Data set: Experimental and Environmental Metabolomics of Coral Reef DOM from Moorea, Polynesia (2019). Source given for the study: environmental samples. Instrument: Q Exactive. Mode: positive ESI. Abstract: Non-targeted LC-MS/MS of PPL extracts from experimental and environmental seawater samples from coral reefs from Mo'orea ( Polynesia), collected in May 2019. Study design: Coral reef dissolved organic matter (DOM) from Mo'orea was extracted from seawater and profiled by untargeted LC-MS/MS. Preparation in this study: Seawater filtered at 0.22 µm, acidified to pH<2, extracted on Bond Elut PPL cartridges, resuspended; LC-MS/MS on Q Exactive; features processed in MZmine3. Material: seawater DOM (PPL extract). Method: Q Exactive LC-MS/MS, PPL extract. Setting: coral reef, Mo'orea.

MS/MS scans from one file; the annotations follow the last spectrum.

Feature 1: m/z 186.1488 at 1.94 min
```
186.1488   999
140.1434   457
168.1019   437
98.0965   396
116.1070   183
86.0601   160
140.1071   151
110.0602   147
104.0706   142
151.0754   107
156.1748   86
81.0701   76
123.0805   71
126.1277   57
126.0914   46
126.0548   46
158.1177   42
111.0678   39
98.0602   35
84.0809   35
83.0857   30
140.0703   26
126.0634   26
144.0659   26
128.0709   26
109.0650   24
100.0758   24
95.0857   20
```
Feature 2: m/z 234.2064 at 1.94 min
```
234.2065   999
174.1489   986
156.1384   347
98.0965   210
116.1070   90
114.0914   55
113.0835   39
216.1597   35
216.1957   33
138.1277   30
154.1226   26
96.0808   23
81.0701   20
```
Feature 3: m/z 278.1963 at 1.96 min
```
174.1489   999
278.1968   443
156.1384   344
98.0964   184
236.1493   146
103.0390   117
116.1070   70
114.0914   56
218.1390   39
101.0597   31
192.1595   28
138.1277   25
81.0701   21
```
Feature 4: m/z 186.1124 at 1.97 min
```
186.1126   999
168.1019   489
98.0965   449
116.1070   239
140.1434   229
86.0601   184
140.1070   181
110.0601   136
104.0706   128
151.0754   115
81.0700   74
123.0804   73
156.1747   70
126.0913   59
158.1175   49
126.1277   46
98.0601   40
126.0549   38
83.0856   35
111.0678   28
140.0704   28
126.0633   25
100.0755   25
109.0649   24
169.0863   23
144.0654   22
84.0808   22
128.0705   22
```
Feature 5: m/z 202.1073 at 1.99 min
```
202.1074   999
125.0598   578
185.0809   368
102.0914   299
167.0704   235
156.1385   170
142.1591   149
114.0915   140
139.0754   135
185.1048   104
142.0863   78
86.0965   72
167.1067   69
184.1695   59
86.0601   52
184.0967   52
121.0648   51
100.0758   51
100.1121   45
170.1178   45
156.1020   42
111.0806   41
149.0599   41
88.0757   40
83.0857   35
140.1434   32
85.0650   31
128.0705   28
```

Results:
1 (186.1488): Ion C10H20NO2+, likely [M+H]+ of C10H19NO2; structure open.
Assigned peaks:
81.0701 C6H9+
83.0857 C6H11+
84.0809 C5H10N+
86.0601 C4H8NO+
95.0857 C7H11+ (loss of C3H9NO2)
98.0602 C5H8NO+ (loss of C5H12O)
98.0965 C6H12N+ (loss of C4H8O2)
100.0758 C5H10NO+ (loss of C5H10O)
104.0706 C4H10NO2+ (loss of C6H10)
109.0650 C7H9O+ (loss of C3H11NO)
116.1070 C6H14NO+ (loss of C4H6O)
123.0805 C8H11O+ (loss of C2H9NO)
126.0914 C7H12NO+ (loss of C3H8O)
126.1277 C8H16N+ (loss of C2H4O2)
128.0709 C6H10NO2+ (loss of C4H10)
140.1071 C8H14NO+ (loss of C2H6O)
140.1434 C9H18N+ (loss of CH2O2)
158.1177 C8H16NO2+ (loss of C2H4)
186.1488 C10H20NO2+ (precursor)
2 (234.2064): Composition C12H28NO3+; not identified further. Class: Organooxygen compounds.
Assigned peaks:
98.0965 C6H12N+
114.0914 C6H12NO+
116.1070 C6H14NO+
156.1384 C9H18NO+ (loss of C3H10O2)
174.1489 C9H20NO2+ (loss of C3H8O)
234.2065 C12H28NO3+ (precursor)
3 (278.1963): Composition C13H28NO5+; not identified further. Class: Carboxylic acids and derivatives.
Assigned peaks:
98.0964 C6H12N+
103.0390 C4H7O3+
114.0914 C6H12NO+
116.1070 C6H14NO+
156.1384 C9H18NO+
174.1489 C9H20NO2+
236.1493 C10H22NO5+ (loss of C3H6)
278.1968 C13H28NO5+ (precursor)
4 (186.1124): Composition C9H16NO3+; not identified further.
Assigned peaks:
81.0700 C6H9+
83.0856 C6H11+
84.0808 C5H10N+
86.0601 C4H8NO+
98.0601 C5H8NO+ (loss of C4H8O2)
98.0965 C6H12N+ (loss of C3H4O3)
100.0755 C5H10NO+ (loss of C4H6O2)
104.0706 C4H10NO2+ (loss of C5H6O)
109.0649 C7H9O+ (loss of C2H7NO2)
110.0601 C6H8NO+ (loss of C3H8O2)
116.1070 C6H14NO+ (loss of C3H2O2)
123.0804 C8H11O+ (loss of CH5NO2)
126.0549 C6H8NO2+ (loss of C3H8O)
126.0913 C7H12NO+ (loss of C2H4O2)
128.0705 C6H10NO2+ (loss of C3H6O)
140.0704 C7H10NO2+ (loss of C2H6O)
140.1070 C8H14NO+ (loss of CH2O2)
144.0654 C6H10NO3+ (loss of C3H6)
151.0754 C9H11O2+ (loss of H2O + NH3)
158.1175 C8H16NO2+ (loss of CO)
168.1019 C9H14NO2+ (loss of H2O)
169.0863 C9H13O3+ (loss of NH3)
186.1126 C9H16NO3+ (precursor)
5 (202.1073): Composition C9H16NO4+; not identified further.
Assigned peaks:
83.0857 C6H11+
85.0650 C5H9O+
111.0806 C7H11O+ (loss of C2H5NO3)
121.0648 C8H9O+ (loss of CH7NO3)
125.0598 C7H9O2+ (loss of C2H7NO2)
139.0754 C8H11O2+ (loss of CH5NO2)
149.0599 C9H9O2+ (loss of 2 H2O + NH3)
156.1020 C8H14NO2+ (loss of CH2O2)
167.0704 C9H11O3+ (loss of H2O + NH3)
184.0967 C9H14NO3+ (loss of H2O)
185.0809 C9H13O4+ (loss of NH3)
202.1074 C9H16NO4+ (precursor)
